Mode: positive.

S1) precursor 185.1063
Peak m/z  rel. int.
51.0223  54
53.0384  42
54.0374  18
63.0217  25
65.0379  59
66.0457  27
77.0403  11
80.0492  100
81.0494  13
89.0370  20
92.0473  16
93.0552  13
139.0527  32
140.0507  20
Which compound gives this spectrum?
Likely formula C12H12N2 ([M+H]+, ion C12H13N2+). (p = 0.98). tR 112 s.
Peak assignments: 139.0527 = C11H7+ loss of CH6N2; 89.0370 = C7H5+ loss of C5H8N2; 80.0492 = C5H6N+; 65.0379 = C5H5+; 63.0217 = C5H3+; 53.0384 = C4H5+; 51.0223 = C4H3+

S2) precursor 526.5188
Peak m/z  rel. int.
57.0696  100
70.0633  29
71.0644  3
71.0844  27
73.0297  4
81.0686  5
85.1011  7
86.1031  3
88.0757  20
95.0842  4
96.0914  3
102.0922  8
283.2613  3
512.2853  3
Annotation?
Composition C33H68NO3+; not identified further. (p = 0.96). tR 177 s.
Peak assignments: 95.0842 = C7H11+; 85.1011 = C6H13+; 81.0686 = C6H9+; 73.0297 = C3H5O2+; 71.0844 = C5H11+; 57.0696 = C4H9+

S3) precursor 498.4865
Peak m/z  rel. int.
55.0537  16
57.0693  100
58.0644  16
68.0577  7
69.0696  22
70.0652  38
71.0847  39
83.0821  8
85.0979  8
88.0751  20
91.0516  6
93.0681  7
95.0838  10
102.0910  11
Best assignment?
Composition C31H64NO3+; not identified further. (p = 0.93). tR 171 s.
Peak assignments: 95.0838 = C7H11+; 93.0681 = C7H9+; 71.0847 = C5H11+; 69.0696 = C5H9+; 57.0693 = C4H9+; 55.0537 = C4H7+

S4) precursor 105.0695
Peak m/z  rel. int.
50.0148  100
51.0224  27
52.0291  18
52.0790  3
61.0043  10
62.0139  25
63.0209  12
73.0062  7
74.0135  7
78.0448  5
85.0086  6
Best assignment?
Composition C8H9+; not identified further. (p = 1.00). tR 93 s.
Peak assignments: 51.0224 = C4H3+ loss of C4H6

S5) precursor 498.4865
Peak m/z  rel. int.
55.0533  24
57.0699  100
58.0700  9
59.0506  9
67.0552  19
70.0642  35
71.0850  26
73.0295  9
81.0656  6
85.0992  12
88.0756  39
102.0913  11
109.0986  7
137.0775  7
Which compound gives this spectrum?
Composition C31H64NO3+; not identified further. (p = 0.93). tR 148 s.
Peak assignments: 73.0295 = C3H5O2+; 71.0850 = C5H11+; 67.0552 = C5H7+; 57.0699 = C4H9+; 55.0533 = C4H7+

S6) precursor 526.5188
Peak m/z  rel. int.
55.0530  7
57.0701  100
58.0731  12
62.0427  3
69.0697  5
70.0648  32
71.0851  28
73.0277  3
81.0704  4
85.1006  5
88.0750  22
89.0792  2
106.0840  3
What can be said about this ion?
Composition C33H68NO3+; not identified further. (p = 0.96). tR 197 s.
Peak assignments: 85.1006 = C6H13+; 71.0851 = C5H11+; 69.0697 = C5H9+; 57.0701 = C4H9+; 55.0530 = C4H7+

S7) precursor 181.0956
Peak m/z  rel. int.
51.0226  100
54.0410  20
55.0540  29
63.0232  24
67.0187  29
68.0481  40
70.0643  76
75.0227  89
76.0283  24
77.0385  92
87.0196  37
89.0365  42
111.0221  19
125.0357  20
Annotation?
Composition C9H13N2O2+; not identified further. (p = 0.93). tR 66 s.
Peak assignments: 125.0357 = C5H5N2O2+ loss of C4H8; 87.0196 = C2H3N2O2+ loss of C7H10; 77.0385 = C6H5+; 70.0643 = C4H8N+; 68.0481 = C4H6N+; 67.0187 = C4H3O+; 63.0232 = C5H3+; 55.0540 = C4H7+; 51.0226 = C4H3+

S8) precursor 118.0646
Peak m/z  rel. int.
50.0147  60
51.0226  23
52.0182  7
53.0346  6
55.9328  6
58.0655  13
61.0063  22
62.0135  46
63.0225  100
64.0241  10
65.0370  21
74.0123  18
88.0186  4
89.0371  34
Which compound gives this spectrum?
Composition C8H8N+; not identified further. Likely class: Indoles and derivatives. (p = 1.00). tR 88 s.
Peak assignments: 89.0371 = C7H5+ loss of CH3N; 65.0370 = C5H5+ loss of C3H3N; 63.0225 = C5H3+ loss of C3H5N; 51.0226 = C4H3+ loss of C4H5N

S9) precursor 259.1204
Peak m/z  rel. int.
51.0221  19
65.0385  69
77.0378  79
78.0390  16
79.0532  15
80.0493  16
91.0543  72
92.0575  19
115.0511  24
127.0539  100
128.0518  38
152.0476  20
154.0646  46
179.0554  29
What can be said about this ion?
Likely formula C18H14N2 ([M+H]+, ion C18H15N2+). (p = 0.93). tR 94 s.
Peak assignments: 154.0646 = C11H8N+; 152.0476 = C11H6N+; 127.0539 = C10H7+; 91.0543 = C7H7+; 80.0493 = C5H6N+; 79.0532 = C6H7+; 77.0378 = C6H5+; 65.0385 = C5H5+; 51.0221 = C4H3+
Structure candidates for C18H14N2 [M+H]+, most likely first: 9% 1-benzyl-9H-pyrido[3,4-b]indole, c1ccc(Cc2nccc3c2[nH]c2ccccc23)cc1; 4% Marinoquinoline C, c1ccc(Cc2nc3ccccc3c3cc[nH]c23)cc1; 87% not listed

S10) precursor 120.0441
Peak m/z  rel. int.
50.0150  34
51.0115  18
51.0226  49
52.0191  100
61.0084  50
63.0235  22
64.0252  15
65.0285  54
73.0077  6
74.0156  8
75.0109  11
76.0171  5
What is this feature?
Likely formula C7H5NO ([M+H]+, ion C7H6NO+). (p = 0.98). tR 76 s.
Peak assignments: 63.0235 = C5H3+ loss of C2H3NO; 52.0191 = C3H2N+ loss of C4H4O; 51.0226 = C4H3+ loss of C3H3NO
Structure candidates for C7H5NO [M+H]+, most likely first: 19% Benzoxazole, c1ccc2ocnc2c1; 5% 3-(furan-2-yl)prop-2-enenitrile, N#CC=Cc1ccco1; 5% Anthranil, c1ccc2nocc2c1; 4% Phenyl isocyanate, O=C=Nc1ccccc1; 67% not listed

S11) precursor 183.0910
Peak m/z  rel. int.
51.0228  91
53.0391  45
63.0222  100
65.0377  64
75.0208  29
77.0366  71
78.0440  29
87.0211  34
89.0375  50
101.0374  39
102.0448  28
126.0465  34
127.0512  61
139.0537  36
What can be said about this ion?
Likely formula C12H10N2 ([M+H]+, ion C12H11N2+). (p = 0.96). tR 106 s.
Peak assignments: 139.0537 = C11H7+ loss of CH4N2; 101.0374 = C8H5+ loss of C4H6N2; 89.0375 = C7H5+ loss of C5H6N2; 65.0377 = C5H5+; 63.0222 = C5H3+; 53.0391 = C4H5+; 51.0228 = C4H3+
Structure candidates for C12H10N2 [M+H]+, most likely first: 7% 5,10-dihydrophenazine, c1ccc2c(c1)Nc1ccccc1N2; 5% 9H-carbazol-3-amine, Nc1ccc2[nH]c3ccccc3c2c1; 88% not listed

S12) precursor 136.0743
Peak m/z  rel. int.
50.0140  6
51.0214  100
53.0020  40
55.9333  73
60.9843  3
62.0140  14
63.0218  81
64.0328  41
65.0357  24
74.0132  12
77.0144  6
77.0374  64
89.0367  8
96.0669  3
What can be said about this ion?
Composition C8H10NO+; not identified further. (p = 1.00). tR 61 s.
Peak assignments: 89.0367 = C7H5+ loss of CH5NO; 77.0374 = C6H5+ loss of C2H5NO; 63.0218 = C5H3+ loss of C3H7NO; 53.0020 = C3HO+ loss of C5H9N; 51.0214 = C4H3+ loss of C4H7NO

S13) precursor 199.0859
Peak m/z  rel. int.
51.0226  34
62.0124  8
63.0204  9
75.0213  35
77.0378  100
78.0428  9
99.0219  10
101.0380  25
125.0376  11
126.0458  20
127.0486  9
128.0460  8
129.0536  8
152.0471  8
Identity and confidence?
Likely formula C12H10N2O ([M+H]+, ion C12H11N2O+). (p = 0.97). tR 65 s.
Peak assignments: 101.0380 = C8H5+ loss of C4H6N2O; 77.0378 = C6H5+; 51.0226 = C4H3+

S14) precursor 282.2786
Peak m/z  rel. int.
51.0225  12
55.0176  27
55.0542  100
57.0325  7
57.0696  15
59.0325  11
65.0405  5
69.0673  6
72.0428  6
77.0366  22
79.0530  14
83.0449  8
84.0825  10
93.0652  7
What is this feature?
Composition C18H36NO+; not identified further. Likely class: Fatty Acyls. Possibly formed in the source. (p = 1.00). tR 182 s.
Peak assignments: 79.0530 = C6H7+; 72.0428 = C3H6NO+; 57.0696 = C4H9+; 57.0325 = C3H5O+; 55.0542 = C4H7+; 55.0176 = C3H3O+; 51.0225 = C4H3+

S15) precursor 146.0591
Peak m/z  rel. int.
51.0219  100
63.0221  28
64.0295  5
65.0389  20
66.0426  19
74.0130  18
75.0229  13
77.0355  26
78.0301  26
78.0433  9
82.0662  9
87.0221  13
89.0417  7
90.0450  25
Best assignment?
Composition C9H8NO+; not identified further. (p = 1.00). tR 68 s.
Peak assignments: 65.0389 = C5H5+ loss of C4H3NO; 63.0221 = C5H3+ loss of C4H5NO; 51.0219 = C4H3+ loss of C5H5NO

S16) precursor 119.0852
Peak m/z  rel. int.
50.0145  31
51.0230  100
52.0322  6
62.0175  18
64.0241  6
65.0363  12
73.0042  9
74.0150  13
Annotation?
Composition C9H11+; not identified further. (p = 1.00). tR 103 s.
Peak assignments: 51.0230 = C4H3+ loss of C5H8

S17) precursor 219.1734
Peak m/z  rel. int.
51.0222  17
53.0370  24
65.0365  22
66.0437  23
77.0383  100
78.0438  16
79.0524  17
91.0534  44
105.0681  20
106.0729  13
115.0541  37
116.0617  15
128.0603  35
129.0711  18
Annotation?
Composition C15H23O+; not identified further. (p = 0.99). tR 107 s.
Peak assignments: 115.0541 = C9H7+; 105.0681 = C8H9+; 91.0534 = C7H7+; 79.0524 = C6H7+; 77.0383 = C6H5+; 53.0370 = C4H5+; 51.0222 = C4H3+

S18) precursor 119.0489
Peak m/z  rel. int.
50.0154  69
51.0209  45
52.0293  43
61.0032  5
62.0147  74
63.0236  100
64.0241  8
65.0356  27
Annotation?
Composition C8H7O+; not identified further. (p = 1.00). tR 136 s.
Peak assignments: 63.0236 = C5H3+ loss of C3H4O

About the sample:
Source: Antarctic bacteria
Instrument: Agilent QTOF
Medium: M2
Study: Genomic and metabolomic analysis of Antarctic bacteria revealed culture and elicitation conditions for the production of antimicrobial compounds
Keywords: Metabolome, Antarctic, Bacteria
